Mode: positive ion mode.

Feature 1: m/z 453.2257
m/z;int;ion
57.0700;7;C4H9+
69.0698;15;C5H9+
81.0696;4;C6H9+
93.0696;20;C7H9+
95.0852;4;C7H11+
107.0852;7;C8H11+
121.0644;20;C8H9O+
121.1008;4;
133.1008;4;C10H13+
135.0800;3;C9H11O+
135.1164;6;C10H15+
145.0644;3;C10H9O+
159.1163;8;C12H15+
173.0591;7;C11H9O2+
174.0670;13;C11H10O2+•
177.1268;12;C12H17O+
187.0749;4;C12H11O2+
201.0905;4;C13H13O2+
203.1060;4;C13H15O2+
231.1007;3;C14H15O3+
381.2409;7;C25H33O3+
453.2242;100;C27H33O6+ precursor
Which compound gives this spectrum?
Best ion formula, uncertain: C27H33O6+. Estimated probability 0.82. Eluted at 6.2 min.

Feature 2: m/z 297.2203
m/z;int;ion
57.0700;13;C4H9+
67.0542;19;C5H7+
69.0698;18;C5H9+
71.0854;18;C5H11+
81.0697;27;C6H9+
83.0853;15;C6H11+
95.0853;27;C7H11+
99.0802;11;C6H11O+
107.0852;11;C8H11+
109.1009;18;C8H13+
121.1009;13;
135.1166;11;C10H15+
153.1269;14;C10H17O+
209.1320;19;C16H17+
223.1475;39;C17H19+
237.1631;22;C18H21+
264.1865;36;C20H24+•
267.2099;18;C20H27+
279.2095;71;C21H27+
279.2321;16;
280.2104;12;
297.2200;100;C21H29O+ precursor
What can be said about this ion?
The ion is C21H29O+. Estimated probability 0.96. Eluted at 6.5 min.

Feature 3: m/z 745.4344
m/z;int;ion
60.0445;50;C2H6NO+
69.0698;13;C5H9+
72.0807;16;C4H10N+
86.0962;33;C5H12N+
136.0755;16;C8H10NO+
170.0806;13;C8H12NO3+
188.0910;14;C8H14NO4+
190.1221;16;C12H16NO+
204.1377;28;C13H18NO+
206.1015;29;C8H16NO5+
250.1431;13;C14H20NO3+
319.1855;13;C14H27N2O6+
437.2268;100;C22H33N2O7+
438.2298;14;
465.2215;13;C23H33N2O8+
505.2893;46;C27H41N2O7+
533.2846;17;C28H41N2O8+
550.3109;21;C28H44N3O8+
559.3354;13;C31H47N2O7+
578.3045;15;C29H44N3O9+
618.3720;17;C33H52N3O8+
646.3684;16;C34H52N3O9+
Identity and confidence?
C39H61N4O10+; most likely C39H60N4O10 as [M+H]+. No structure assigned. Class: Peptidomimetics. Estimated probability 0.93. Eluted at 7.3 min.

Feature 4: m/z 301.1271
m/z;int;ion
55.0180;34;C3H3O+
62.0601;3;
69.0334;2;
69.0698;14;C5H9+
81.0333;17;C5H5O+
85.0281;4;C4H5O2+
97.0283;6;C5H5O2+
97.0645;100;C6H9O+
98.0679;3;
99.0436;2;
109.0281;5;C6H5O2+
127.0386;11;C6H7O3+
187.0596;5;C8H11O5+
229.0698;3;
259.0596;3;
261.0749;3;
Identity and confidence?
The ion is C14H21O7+. Estimated probability 0.96. Eluted at 7.8 min.

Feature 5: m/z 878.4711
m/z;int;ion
69.0334;6;C4H5O+
71.0854;45;C5H11+
74.0962;2;
81.0333;6;C5H5O+
85.0282;100;C4H5O2+
97.0282;9;C5H5O2+
99.0439;2;
99.0802;91;C6H11O+
100.0834;3;
109.0281;21;C6H5O2+
127.0386;45;C6H7O3+
141.0906;3;
145.0491;3;
169.0490;5;C8H9O4+
183.1013;2;
187.0596;4;C8H11O5+
211.0595;19;C10H11O5+
225.1116;3;
243.1220;13;C12H19O5+
285.1324;6;C14H21O6+
341.1946;7;C18H29O6+
359.2053;3;
Best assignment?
C42H72NO18+; most likely C42H68O18 as [M+NH4]+. No structure assigned. Class: Saccharolipids. Estimated probability 0.93. Eluted at 8.0 min.

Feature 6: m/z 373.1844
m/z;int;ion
69.0698;17;C5H9+
71.0490;89;C4H7O+
71.0854;80;C5H11+
81.0333;19;C5H5O+
81.0697;5;C6H9+
83.0852;12;C6H11+
95.0853;7;C7H11+
99.0438;6;C5H7O2+
99.0802;88;C6H11O+
103.0388;7;C4H7O3+
107.0851;5;C8H11+
109.0281;41;C6H5O2+
109.1009;5;C8H13+
121.1010;5;
127.0386;100;C6H7O3+
156.1016;5;
161.1318;7;C12H17+
169.0490;8;C8H9O4+
173.1320;7;C13H17+
200.0909;8;
257.1009;12;C12H17O6+
354.2401;5;
What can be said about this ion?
Best ion formula, uncertain: C18H29O8+. Estimated probability 0.59. Eluted at 8.2 min.

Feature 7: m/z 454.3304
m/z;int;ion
69.0697;9;C5H9+
95.0854;8;C7H11+
97.0645;8;C6H9O+
109.1009;7;C8H13+
121.1009;7;
123.1164;9;C9H15+
147.1164;10;C11H15+
168.1014;100;C9H14NO2+
173.1319;10;C13H17+
182.1171;13;C10H16NO2+
185.1319;7;C14H17+
187.1476;8;C14H19+
199.1477;26;C15H19+
201.1632;9;C15H21+
213.1632;17;C16H21+
225.1632;13;C17H21+
255.2100;7;C19H27+
269.2256;42;C20H29+
281.2254;26;C21H29+
287.2361;23;C20H31O+
436.3195;28;C29H42NO2+
454.3285;53;C29H44NO3+ precursor
Annotation?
The ion is C29H44NO3+. Estimated probability 0.98. Eluted at 8.5 min.

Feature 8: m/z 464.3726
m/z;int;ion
57.0700;6;C4H9+
67.0542;8;C5H7+
69.0698;6;C5H9+
79.0541;5;C6H7+
81.0697;20;C6H9+
83.0854;4;C6H11+
93.0697;11;C7H9+
95.0852;14;C7H11+
107.0850;4;
109.1010;6;C8H13+
121.1008;69;
122.1041;5;
123.1164;8;C9H15+
125.0593;5;C7H9O2+
149.0954;15;C10H13O+
167.1061;100;C10H15O2+
168.1096;5;
185.1167;63;C10H17O3+
186.1201;4;
245.2251;8;C18H29+
263.2366;15;C18H31O+
424.2455;4;
Identity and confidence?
The ion is C28H50NO4+. Class: Fatty Acyls. Estimated probability 1.00. Eluted at 9.3 min.

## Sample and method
Organism or sample type: Alternaria
Instrument: Q Exactive
Preparation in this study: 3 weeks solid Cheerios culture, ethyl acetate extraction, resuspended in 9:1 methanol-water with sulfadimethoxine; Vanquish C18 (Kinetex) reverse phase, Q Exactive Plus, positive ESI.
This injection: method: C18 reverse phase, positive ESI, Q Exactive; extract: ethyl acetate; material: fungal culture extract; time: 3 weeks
Dataset: Chemical and Genetic Fungal Diversity
